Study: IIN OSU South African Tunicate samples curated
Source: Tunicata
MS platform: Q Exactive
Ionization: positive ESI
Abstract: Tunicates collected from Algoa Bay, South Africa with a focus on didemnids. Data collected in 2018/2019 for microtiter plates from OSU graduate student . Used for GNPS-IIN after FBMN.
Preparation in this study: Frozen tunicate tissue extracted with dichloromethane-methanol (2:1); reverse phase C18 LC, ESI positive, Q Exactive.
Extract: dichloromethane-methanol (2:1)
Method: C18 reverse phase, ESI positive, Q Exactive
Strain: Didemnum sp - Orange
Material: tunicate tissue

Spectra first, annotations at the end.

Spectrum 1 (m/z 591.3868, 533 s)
Masse 294.8085, Int. 4
Masse 471.3438, Int. 12
Masse 531.3644, Int. 22 C30H52NaO6+ (C2H4O2 lost)
Masse 591.3862, Int. 100 C32H56NaO8+ (precursor)
Spectrum 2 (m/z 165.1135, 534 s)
Masse 83.0604, Int. 52 C4H7N2+ (C4H6N2 lost)
Masse 107.0603, Int. 29 C6H7N2+ (C2H6N2 lost)
Masse 123.0917, Int. 3 C7H11N2+ (CH2N2 lost)
Masse 124.0868, Int. 25 C6H10N3+ (C2H3N lost)
Masse 148.0867, Int. 68 C8H10N3+ (NH3 lost)
Masse 165.1135, Int. 100 C8H13N4+ (precursor)
Spectrum 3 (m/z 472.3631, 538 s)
Masse 125.0595, Int. 14 C7H9O2+
Masse 135.0441, Int. 4 C8H7O2+
Masse 153.0545, Int. 21 C8H9O3+
Masse 171.0649, Int. 100 C8H11O4+
Spectrum 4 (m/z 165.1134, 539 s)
Masse 83.0604, Int. 51 C4H7N2+ (C4H6N2 lost)
Masse 107.0603, Int. 30 C6H7N2+ (C2H6N2 lost)
Masse 123.0915, Int. 4 C7H11N2+ (CH2N2 lost)
Masse 124.0867, Int. 24 C6H10N3+ (C2H3N lost)
Masse 148.0867, Int. 72 C8H10N3+ (NH3 lost)
Masse 165.1134, Int. 100 C8H13N4+ (precursor)
Spectrum 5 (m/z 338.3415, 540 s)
Masse 81.0699, Int. 28 C6H9+
Masse 83.0856, Int. 52 C6H11+
Masse 93.0698, Int. 11 C7H9+
Masse 95.0854, Int. 38 C7H11+
Masse 97.0647, Int. 16 C6H9O+
Masse 97.1011, Int. 55 C7H13+
Masse 100.0756, Int. 20 C5H10NO+
Masse 107.0855, Int. 16 C8H11+
Masse 109.1010, Int. 20 C8H13+
Masse 111.0804, Int. 13 C7H11O+
Masse 111.1167, Int. 24 C8H15+
Masse 114.0912, Int. 17 C6H12NO+
Masse 121.1010, Int. 20 C9H13+
Masse 123.1166, Int. 12 C9H15+
Masse 125.0960, Int. 10 C8H13O+
Masse 128.1069, Int. 11 C7H14NO+
Masse 135.1167, Int. 26 C10H15+
Masse 149.1322, Int. 21 C11H17+ (C11H27NO lost)
Masse 163.1480, Int. 12 C12H19+ (C10H25NO lost)
Masse 303.3042, Int. 26 C22H39+ (H2O + NH3 lost)
Masse 321.3147, Int. 38 C22H41O+ (NH3 lost)
Masse 338.3414, Int. 100 C22H44NO+ (precursor)
Spectrum 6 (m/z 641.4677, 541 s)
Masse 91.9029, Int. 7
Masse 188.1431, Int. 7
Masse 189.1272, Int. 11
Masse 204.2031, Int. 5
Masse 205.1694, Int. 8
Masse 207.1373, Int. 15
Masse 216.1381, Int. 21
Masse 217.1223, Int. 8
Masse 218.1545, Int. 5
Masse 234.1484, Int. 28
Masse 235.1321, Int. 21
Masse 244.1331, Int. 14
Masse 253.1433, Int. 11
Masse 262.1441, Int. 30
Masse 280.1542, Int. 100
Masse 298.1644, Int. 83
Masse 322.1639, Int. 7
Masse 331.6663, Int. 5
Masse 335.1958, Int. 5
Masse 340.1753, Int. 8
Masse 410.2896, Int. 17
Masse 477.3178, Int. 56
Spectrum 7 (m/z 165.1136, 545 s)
Masse 83.0604, Int. 56 C4H7N2+ (C4H6N2 lost)
Masse 107.0603, Int. 29 C6H7N2+ (C2H6N2 lost)
Masse 123.0912, Int. 3
Masse 124.0868, Int. 23 C6H10N3+ (C2H3N lost)
Masse 148.0867, Int. 74 C8H10N3+ (NH3 lost)
Masse 165.1134, Int. 100 C8H13N4+ (precursor)
Spectrum 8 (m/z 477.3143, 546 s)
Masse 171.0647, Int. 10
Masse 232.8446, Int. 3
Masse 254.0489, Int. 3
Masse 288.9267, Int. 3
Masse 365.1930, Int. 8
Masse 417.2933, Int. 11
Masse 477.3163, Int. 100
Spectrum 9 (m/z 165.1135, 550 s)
Masse 83.0605, Int. 52 C4H7N2+ (C4H6N2 lost)
Masse 107.0603, Int. 28 C6H7N2+ (C2H6N2 lost)
Masse 123.0918, Int. 4 C7H11N2+ (CH2N2 lost)
Masse 124.0868, Int. 25 C6H10N3+ (C2H3N lost)
Masse 148.0867, Int. 68 C8H10N3+ (NH3 lost)
Masse 165.1135, Int. 100 C8H13N4+ (precursor)
Spectrum 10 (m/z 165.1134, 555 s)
Masse 83.0604, Int. 51 C4H7N2+ (C4H6N2 lost)
Masse 107.0603, Int. 26 C6H7N2+ (C2H6N2 lost)
Masse 123.0916, Int. 3 C7H11N2+ (CH2N2 lost)
Masse 124.0868, Int. 26 C6H10N3+ (C2H3N lost)
Masse 148.0867, Int. 69 C8H10N3+ (NH3 lost)
Masse 165.1135, Int. 100 C8H13N4+ (precursor)
Spectrum 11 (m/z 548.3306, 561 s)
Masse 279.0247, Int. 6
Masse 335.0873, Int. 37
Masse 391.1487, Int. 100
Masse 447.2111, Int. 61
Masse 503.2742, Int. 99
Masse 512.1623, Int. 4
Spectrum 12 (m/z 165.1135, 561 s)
Masse 83.0604, Int. 61 C4H7N2+ (C4H6N2 lost)
Masse 107.0603, Int. 28 C6H7N2+ (C2H6N2 lost)
Masse 123.0915, Int. 2
Masse 124.0868, Int. 27 C6H10N3+ (C2H3N lost)
Masse 148.0867, Int. 71 C8H10N3+ (NH3 lost)
Masse 165.1135, Int. 100 C8H13N4+ (precursor)
Spectrum 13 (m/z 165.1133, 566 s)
Masse 83.0604, Int. 57 C4H7N2+ (C4H6N2 lost)
Masse 107.0602, Int. 28 C6H7N2+ (C2H6N2 lost)
Masse 123.0914, Int. 4 C7H11N2+ (CH2N2 lost)
Masse 124.0867, Int. 27 C6H10N3+ (C2H3N lost)
Masse 148.0867, Int. 67 C8H10N3+ (NH3 lost)
Masse 165.1134, Int. 100 C8H13N4+ (precursor)
Spectrum 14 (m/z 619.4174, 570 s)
Masse 91.9045, Int. 5
Masse 106.9658, Int. 3
Masse 127.9617, Int. 3
Masse 137.9153, Int. 3
Masse 321.8611, Int. 3
Masse 499.3743, Int. 17 C30H52NaO4+ (C4H8O4 lost)
Masse 559.3941, Int. 29 C32H56NaO6+ (C2H4O2 lost)
Masse 619.4174, Int. 100 C34H60NaO8+ (precursor)
Spectrum 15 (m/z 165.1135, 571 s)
Masse 83.0604, Int. 49 C4H7N2+ (C4H6N2 lost)
Masse 107.0603, Int. 25 C6H7N2+ (C2H6N2 lost)
Masse 123.0914, Int. 4 C7H11N2+ (CH2N2 lost)
Masse 124.0868, Int. 24 C6H10N3+ (C2H3N lost)
Masse 148.0868, Int. 60 C8H10N3+ (NH3 lost)
Masse 165.1135, Int. 100 C8H13N4+ (precursor)
Spectrum 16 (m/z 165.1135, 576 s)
Masse 83.0604, Int. 52 C4H7N2+ (C4H6N2 lost)
Masse 107.0602, Int. 27 C6H7N2+ (C2H6N2 lost)
Masse 123.0916, Int. 4 C7H11N2+ (CH2N2 lost)
Masse 124.0867, Int. 28 C6H10N3+ (C2H3N lost)
Masse 148.0867, Int. 74 C8H10N3+ (NH3 lost)
Masse 165.1134, Int. 100 C8H13N4+ (precursor)
Spectrum 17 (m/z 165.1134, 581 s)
Masse 83.0604, Int. 50 C4H7N2+ (C4H6N2 lost)
Masse 107.0603, Int. 31 C6H7N2+ (C2H6N2 lost)
Masse 123.0913, Int. 4 C7H11N2+ (CH2N2 lost)
Masse 124.0868, Int. 25 C6H10N3+ (C2H3N lost)
Masse 148.0868, Int. 69 C8H10N3+ (NH3 lost)
Masse 165.1135, Int. 100 C8H13N4+ (precursor)
Spectrum 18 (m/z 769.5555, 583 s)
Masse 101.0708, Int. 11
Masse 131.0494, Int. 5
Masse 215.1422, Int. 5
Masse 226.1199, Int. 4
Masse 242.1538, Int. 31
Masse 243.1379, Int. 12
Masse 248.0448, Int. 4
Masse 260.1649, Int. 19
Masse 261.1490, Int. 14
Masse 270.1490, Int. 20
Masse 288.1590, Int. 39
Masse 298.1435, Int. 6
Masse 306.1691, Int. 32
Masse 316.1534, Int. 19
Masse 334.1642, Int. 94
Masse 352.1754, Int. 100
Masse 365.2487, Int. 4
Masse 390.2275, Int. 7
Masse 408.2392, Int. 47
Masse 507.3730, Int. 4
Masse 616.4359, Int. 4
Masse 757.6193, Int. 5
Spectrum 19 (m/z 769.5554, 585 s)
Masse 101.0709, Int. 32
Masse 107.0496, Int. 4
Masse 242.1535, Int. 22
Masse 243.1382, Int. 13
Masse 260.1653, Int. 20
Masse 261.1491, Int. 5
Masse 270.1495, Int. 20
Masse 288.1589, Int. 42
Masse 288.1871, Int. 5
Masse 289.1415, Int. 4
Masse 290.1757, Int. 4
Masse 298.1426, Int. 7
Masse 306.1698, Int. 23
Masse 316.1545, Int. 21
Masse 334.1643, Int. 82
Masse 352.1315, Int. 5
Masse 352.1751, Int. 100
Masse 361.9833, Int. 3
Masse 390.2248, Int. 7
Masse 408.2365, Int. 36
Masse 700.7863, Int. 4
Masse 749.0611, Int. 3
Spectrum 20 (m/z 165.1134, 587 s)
Masse 83.0604, Int. 50 C4H7N2+ (C4H6N2 lost)
Masse 107.0603, Int. 27 C6H7N2+ (C2H6N2 lost)
Masse 123.0913, Int. 3 C7H11N2+ (CH2N2 lost)
Masse 124.0868, Int. 24 C6H10N3+ (C2H3N lost)
Masse 148.0867, Int. 71 C8H10N3+ (NH3 lost)
Masse 165.1134, Int. 100
Spectrum 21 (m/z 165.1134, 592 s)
Masse 83.0604, Int. 52 C4H7N2+ (C4H6N2 lost)
Masse 107.0603, Int. 28 C6H7N2+ (C2H6N2 lost)
Masse 123.0916, Int. 4 C7H11N2+ (CH2N2 lost)
Masse 124.0867, Int. 22 C6H10N3+ (C2H3N lost)
Masse 148.0867, Int. 68 C8H10N3+ (NH3 lost)
Masse 165.1134, Int. 100 C8H13N4+ (precursor)
Spectrum 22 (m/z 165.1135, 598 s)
Masse 83.0604, Int. 50 C4H7N2+ (C4H6N2 lost)
Masse 107.0603, Int. 25 C6H7N2+ (C2H6N2 lost)
Masse 123.0916, Int. 4 C7H11N2+ (CH2N2 lost)
Masse 124.0868, Int. 22 C6H10N3+ (C2H3N lost)
Masse 148.0867, Int. 67 C8H10N3+ (NH3 lost)
Masse 165.1134, Int. 100 C8H13N4+ (precursor)
Spectrum 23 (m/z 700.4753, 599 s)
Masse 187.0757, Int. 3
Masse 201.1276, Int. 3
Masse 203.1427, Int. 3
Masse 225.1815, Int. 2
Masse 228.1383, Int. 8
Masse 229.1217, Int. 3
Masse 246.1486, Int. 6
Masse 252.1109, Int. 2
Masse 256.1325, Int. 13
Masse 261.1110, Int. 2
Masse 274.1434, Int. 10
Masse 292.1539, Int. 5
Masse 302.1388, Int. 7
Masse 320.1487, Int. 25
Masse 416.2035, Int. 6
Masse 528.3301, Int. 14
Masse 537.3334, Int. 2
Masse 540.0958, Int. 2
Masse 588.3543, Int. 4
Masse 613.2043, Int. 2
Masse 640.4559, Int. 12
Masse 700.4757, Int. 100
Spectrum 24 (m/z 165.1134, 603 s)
Masse 83.0605, Int. 51 C4H7N2+ (C4H6N2 lost)
Masse 107.0603, Int. 28 C6H7N2+ (C2H6N2 lost)
Masse 123.0915, Int. 4 C7H11N2+ (CH2N2 lost)
Masse 124.0869, Int. 24 C6H10N3+ (C2H3N lost)
Masse 148.0868, Int. 69 C8H10N3+ (NH3 lost)
Masse 165.1135, Int. 100 C8H13N4+ (precursor)
Spectrum 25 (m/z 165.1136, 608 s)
Masse 83.0605, Int. 51 C4H7N2+ (C4H6N2 lost)
Masse 107.0603, Int. 26 C6H7N2+ (C2H6N2 lost)
Masse 123.0915, Int. 3 C7H11N2+ (CH2N2 lost)
Masse 124.0868, Int. 24 C6H10N3+ (C2H3N lost)
Masse 148.0868, Int. 72 C8H10N3+ (NH3 lost)
Masse 165.1135, Int. 100 C8H13N4+ (precursor)

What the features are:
1 (591.3868): Composition C32H56NaO8+; not identified further. Confidence 0.90.
2 (165.1135): Composition C8H13N4+; not identified further. Confidence 1.00.
3 (472.3631): Likely formula C26H46O6 ([M+NH4]+, ion C26H50NO6+).
4 (165.1134): Composition C8H13N4+; not identified further.
5 (338.3415): Composition C22H44NO+; not identified further. Likely class: Fatty Acyls. Confidence 1.00.
6 (641.4677): Unknown.
7 (165.1136): Composition C8H13N4+; not identified further.
8 (477.3143): No annotation.
9 (165.1135): Composition C8H13N4+; not identified further.
10 (165.1134): Composition C8H13N4+; not identified further. Confidence 1.00.
11 (548.3306): Not annotated.
12 (165.1135): Composition C8H13N4+; not identified further.
13 (165.1133): Composition C8H13N4+; not identified further. Confidence 1.00.
14 (619.4174): Composition C34H60NaO8+; not identified further. Confidence 0.94.
15 (165.1135): Composition C8H13N4+; not identified further. Confidence 1.00.
16 (165.1135): Composition C8H13N4+; not identified further. Confidence 1.00.
17 (165.1134): Composition C8H13N4+; not identified further.
18 (769.5555): No confident match or formula.
19 (769.5554): Unassigned.
20 (165.1134): Composition C8H13N4+; not identified further.
21 (165.1134): Composition C8H13N4+; not identified further.
22 (165.1135): Composition C8H13N4+; not identified further.
23 (700.4753): Not annotated.
24 (165.1134): Composition C8H13N4+; not identified further. Confidence 1.00.
25 (165.1136): Composition C8H13N4+; not identified further. Confidence 1.00.
